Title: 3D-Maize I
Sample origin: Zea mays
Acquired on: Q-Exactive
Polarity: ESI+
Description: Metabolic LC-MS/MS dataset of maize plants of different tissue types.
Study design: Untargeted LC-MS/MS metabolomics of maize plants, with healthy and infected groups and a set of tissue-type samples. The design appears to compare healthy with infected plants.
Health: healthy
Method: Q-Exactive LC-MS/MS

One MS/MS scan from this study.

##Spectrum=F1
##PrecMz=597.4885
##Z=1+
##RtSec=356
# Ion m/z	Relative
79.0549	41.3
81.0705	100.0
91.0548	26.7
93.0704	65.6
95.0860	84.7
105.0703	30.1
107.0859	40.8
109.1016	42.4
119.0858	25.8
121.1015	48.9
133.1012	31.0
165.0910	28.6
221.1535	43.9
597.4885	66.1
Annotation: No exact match. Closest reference: DG 36:6 ([M+H-H2O]+ 595.4721), shifted by +2.0157 (+H2). That gives C39H65O4+. Suggests two more hydrogens (a reduced form). The scaffold is a hypothesis.
Assigned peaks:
79.0549 = C6H7+
81.0705 = C6H9+
91.0548 = C7H7+
93.0704 = C7H9+
95.0860 = C7H11+
105.0703 = C8H9+
107.0859 = C8H11+
109.1016 = C8H13+
119.0858 = C9H11+
121.1015 = C9H13+
133.1012 = C10H13+
165.0910 = C10H13O2+
221.1535 = C14H21O2+
597.4885 = precursor
